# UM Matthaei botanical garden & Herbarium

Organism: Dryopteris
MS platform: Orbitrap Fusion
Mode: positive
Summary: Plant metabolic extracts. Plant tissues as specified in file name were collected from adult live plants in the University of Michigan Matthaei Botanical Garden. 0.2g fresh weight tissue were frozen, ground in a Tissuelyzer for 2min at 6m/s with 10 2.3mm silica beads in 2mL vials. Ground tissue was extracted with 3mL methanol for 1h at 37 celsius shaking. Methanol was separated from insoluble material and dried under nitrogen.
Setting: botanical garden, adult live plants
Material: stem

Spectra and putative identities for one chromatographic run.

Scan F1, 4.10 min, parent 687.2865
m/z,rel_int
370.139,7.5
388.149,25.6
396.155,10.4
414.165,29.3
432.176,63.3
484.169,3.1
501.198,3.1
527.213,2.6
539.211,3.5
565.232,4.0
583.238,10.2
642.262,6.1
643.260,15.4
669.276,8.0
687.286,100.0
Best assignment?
Formula only (level 4): C34H40F2N4O9, [M+H]+.

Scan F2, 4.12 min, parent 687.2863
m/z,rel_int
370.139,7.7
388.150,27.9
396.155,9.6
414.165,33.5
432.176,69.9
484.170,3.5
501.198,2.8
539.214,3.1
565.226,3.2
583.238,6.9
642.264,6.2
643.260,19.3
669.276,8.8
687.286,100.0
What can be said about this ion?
No confident match or formula.

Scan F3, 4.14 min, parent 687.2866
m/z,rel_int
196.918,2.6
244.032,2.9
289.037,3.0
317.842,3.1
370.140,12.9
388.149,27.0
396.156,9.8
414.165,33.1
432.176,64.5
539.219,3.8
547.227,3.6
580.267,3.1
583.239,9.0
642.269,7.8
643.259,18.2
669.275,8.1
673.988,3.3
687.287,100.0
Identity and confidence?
Not annotated.

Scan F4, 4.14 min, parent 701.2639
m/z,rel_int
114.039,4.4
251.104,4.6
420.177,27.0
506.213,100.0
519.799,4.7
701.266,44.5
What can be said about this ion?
Not annotated.

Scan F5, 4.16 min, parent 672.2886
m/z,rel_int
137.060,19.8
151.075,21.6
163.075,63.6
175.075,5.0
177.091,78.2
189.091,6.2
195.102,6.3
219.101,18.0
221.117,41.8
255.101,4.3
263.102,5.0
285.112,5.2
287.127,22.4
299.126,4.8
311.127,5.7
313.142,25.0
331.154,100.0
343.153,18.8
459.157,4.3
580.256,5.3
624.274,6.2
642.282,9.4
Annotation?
C31H46NO15+; most likely C31H42O15 as [M+NH4]+. No structure assigned. Estimated probability 0.98.
Structure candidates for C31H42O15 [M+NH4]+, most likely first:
COc1cc(C2Oc3c(OC)cc(CCCO)cc3C2COC2OC(COC3OCC(O)(CO)C3O)C(O)C(O)C2O)ccc1O 0.08
COc1cc(C2Oc3c(OC)cc(CCCO)cc3C2COC2OC(COC3OCC(O)C(O)C3O)C(O)C(O)C2O)ccc1O (in silico) 0.05
not listed 0.87

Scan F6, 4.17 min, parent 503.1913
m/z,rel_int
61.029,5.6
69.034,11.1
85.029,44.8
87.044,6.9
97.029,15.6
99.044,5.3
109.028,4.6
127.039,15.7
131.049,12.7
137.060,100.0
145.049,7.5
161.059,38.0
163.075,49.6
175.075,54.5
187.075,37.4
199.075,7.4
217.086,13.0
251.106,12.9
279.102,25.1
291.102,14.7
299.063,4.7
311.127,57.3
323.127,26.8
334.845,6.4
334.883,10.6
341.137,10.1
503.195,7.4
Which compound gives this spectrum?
Ion formula C26H31O10+; adduct and structure open. Estimated probability 1.00.

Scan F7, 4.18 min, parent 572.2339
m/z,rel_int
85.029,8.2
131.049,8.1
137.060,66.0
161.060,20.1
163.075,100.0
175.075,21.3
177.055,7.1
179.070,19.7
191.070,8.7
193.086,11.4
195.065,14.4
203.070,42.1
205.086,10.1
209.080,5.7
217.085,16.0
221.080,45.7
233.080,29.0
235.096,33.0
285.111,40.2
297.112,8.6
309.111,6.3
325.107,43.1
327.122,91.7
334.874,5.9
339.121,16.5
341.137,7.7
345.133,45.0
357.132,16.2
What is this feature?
C26H38NO13+; most likely C26H34O13 as [M+NH4]+. No structure assigned. Estimated probability 0.96.

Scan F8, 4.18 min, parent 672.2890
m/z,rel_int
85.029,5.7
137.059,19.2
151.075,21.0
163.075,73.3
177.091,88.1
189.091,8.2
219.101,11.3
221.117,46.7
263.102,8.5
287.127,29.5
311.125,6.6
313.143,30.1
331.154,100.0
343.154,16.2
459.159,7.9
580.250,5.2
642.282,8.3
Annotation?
C31H46NO15+; most likely C31H42O15 as [M+NH4]+. No structure assigned. Estimated probability 0.98.
Structure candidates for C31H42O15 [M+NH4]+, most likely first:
COc1cc(C2Oc3c(OC)cc(CCCO)cc3C2COC2OC(COC3OCC(O)(CO)C3O)C(O)C(O)C2O)ccc1O 0.08
COc1cc(C2Oc3c(OC)cc(CCCO)cc3C2COC2OC(COC3OCC(O)C(O)C3O)C(O)C(O)C2O)ccc1O (in silico) 0.05
not listed 0.87

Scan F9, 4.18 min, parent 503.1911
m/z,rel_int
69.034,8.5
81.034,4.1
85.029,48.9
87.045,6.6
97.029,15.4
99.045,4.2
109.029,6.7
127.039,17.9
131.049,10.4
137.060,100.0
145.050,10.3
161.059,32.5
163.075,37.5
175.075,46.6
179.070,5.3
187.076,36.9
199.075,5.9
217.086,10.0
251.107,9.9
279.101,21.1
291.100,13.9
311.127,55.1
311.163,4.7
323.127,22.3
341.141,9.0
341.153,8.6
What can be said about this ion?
Assigned ions: 311.127 C19H19O4+, 137.060 C8H9O2+, 85.029 C4H5O2+. Ion formula C26H31O10+; adduct and structure open. Estimated probability 1.00.

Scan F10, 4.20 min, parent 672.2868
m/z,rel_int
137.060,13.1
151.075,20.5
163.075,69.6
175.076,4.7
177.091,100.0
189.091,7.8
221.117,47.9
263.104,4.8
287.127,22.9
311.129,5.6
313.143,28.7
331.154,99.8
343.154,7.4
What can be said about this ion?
C31H46NO15+; most likely C31H42O15 as [M+NH4]+. No structure assigned. Class: 2-arylbenzofuran flavonoids. Estimated probability 0.99.
Structure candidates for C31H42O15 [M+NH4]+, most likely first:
COc1cc(C2Oc3c(OC)cc(CCCO)cc3C2COC2OC(COC3OCC(O)(CO)C3O)C(O)C(O)C2O)ccc1O 0.08
COc1cc(C2Oc3c(OC)cc(CCCO)cc3C2COC2OC(COC3OCC(O)C(O)C3O)C(O)C(O)C2O)ccc1O (in silico) 0.05
not listed 0.87

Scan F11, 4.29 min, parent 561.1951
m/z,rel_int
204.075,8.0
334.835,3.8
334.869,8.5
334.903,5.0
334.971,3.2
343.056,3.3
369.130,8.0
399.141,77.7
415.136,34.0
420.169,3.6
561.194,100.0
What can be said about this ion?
C26H34NaO12+; most likely C26H34O12 as [M+Na]+. No structure assigned. Estimated probability 0.97.
Structure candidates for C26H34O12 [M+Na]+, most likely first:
COc1cc(CCCO)ccc1OC(CO)C(=O)c1ccc(OC2OC(CO)C(O)C(O)C2O)c(OC)c1 (in silico) 0.15
not listed 0.85

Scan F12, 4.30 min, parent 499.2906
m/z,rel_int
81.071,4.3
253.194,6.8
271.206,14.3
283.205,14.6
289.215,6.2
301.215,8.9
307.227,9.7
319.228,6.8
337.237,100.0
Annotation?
C26H43O9+; most likely C26H42O9 as [M+H]+. No structure assigned. Estimated probability 0.95.

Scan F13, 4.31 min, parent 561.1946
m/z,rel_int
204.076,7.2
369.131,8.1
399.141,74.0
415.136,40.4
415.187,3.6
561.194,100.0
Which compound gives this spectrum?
C26H34NaO12+; most likely C26H34O12 as [M+Na]+. No structure assigned. Estimated probability 0.98.
Structure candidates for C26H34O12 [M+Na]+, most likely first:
COc1cc(CCCO)ccc1OC(CO)C(=O)c1ccc(OC2OC(CO)C(O)C(O)C2O)c(OC)c1 (in silico) 0.15
not listed 0.85

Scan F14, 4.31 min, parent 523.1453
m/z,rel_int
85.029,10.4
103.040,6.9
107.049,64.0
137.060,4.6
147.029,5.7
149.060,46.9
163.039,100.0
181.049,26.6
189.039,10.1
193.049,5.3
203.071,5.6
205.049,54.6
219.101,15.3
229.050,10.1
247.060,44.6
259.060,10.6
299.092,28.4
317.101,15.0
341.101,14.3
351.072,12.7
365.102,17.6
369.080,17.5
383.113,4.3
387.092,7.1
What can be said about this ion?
Peaks explained: 299.092 C17H15O5+, 247.060 C13H11O5+, 205.049 C11H9O4+, 163.039 C9H7O3+, 149.060 C9H9O2+, 107.049 C7H7O+. C24H27O13+; most likely C24H26O13 as [M+H]+. No structure assigned. Estimated probability 0.99.

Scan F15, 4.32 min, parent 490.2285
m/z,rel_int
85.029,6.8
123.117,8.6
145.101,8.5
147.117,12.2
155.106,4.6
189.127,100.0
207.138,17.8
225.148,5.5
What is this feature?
C22H36NO11+; most likely C22H32O11 as [M+NH4]+. No structure assigned. Estimated probability 0.97.

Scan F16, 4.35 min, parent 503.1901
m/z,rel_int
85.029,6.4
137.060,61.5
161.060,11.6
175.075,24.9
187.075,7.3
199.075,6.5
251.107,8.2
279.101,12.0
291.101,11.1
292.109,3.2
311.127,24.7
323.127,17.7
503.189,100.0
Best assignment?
Assigned ions: 323.127 C20H19O4+, 311.127 C19H19O4+, 279.101 C18H15O3+, 175.075 C11H11O2+, 161.060 C10H9O2+, 137.060 C8H9O2+. Ion formula C26H31O10+; adduct and structure open. Estimated probability 1.00.

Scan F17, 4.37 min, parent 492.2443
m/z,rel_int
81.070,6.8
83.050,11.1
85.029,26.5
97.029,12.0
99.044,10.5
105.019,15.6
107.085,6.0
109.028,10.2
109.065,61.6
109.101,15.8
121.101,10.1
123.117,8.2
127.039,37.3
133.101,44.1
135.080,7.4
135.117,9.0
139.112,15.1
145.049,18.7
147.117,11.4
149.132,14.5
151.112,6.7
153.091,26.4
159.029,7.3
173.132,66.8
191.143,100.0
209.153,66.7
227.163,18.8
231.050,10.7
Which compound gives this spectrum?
C22H38NO11+; most likely C22H34O11 as [M+NH4]+. No structure assigned. Estimated probability 0.99.

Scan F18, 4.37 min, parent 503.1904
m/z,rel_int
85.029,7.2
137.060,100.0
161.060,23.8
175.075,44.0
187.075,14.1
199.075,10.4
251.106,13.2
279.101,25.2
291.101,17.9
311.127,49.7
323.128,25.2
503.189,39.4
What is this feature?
Assigned ions: 323.128 C20H19O4+, 311.127 C19H19O4+, 279.101 C18H15O3+, 175.075 C11H11O2+, 161.060 C10H9O2+, 137.060 C8H9O2+. Ion formula C26H31O10+; adduct and structure open. Estimated probability 1.00.

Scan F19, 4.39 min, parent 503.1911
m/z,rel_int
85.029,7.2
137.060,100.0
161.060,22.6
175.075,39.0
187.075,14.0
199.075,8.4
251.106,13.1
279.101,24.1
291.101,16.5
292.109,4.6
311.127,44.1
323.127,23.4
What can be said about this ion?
Ion formula C26H31O10+; adduct and structure open. Estimated probability 1.00.

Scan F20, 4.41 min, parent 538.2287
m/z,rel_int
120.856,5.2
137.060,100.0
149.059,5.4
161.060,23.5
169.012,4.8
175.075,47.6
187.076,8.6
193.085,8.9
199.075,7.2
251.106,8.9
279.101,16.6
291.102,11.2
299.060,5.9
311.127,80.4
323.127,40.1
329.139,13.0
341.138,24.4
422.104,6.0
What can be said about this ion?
Level 3: C26H32O11 | [M+NH4]+ | Dehydrodiconiferyl alcohol 4-O-beta-D-glucopyranoside or isomer | COc1cc(C2Oc3c(OC)cc(C=CCO)cc3C2CO)ccc1OC1OC(CO)C(O)C(O)C1O

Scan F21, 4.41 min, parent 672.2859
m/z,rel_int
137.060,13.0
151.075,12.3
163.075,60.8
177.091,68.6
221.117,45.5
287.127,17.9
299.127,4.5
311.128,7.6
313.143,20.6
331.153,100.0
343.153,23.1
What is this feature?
C31H46NO15+; most likely C31H42O15 as [M+NH4]+. No structure assigned. Class: 2-arylbenzofuran flavonoids. Estimated probability 0.99.
Structure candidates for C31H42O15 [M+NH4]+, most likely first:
COc1cc(C2Oc3c(OC)cc(CCCO)cc3C2COC2OC(COC3OCC(O)(CO)C3O)C(O)C(O)C2O)ccc1O 0.08
COc1cc(C2Oc3c(OC)cc(CCCO)cc3C2COC2OC(COC3OCC(O)C(O)C3O)C(O)C(O)C2O)ccc1O (in silico) 0.05
not listed 0.87

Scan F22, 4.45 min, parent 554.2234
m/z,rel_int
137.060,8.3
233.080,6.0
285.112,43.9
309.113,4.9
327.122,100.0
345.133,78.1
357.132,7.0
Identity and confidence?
Peaks explained: 357.132 C20H21O6+, 345.133 C19H21O6+, 327.122 C19H19O5+, 285.112 C17H17O4+, 233.080 C13H13O4+, 137.060 C8H9O2+. C26H36NO12+; most likely C26H32O12 as [M+NH4]+. No structure assigned. Estimated probability 1.00.
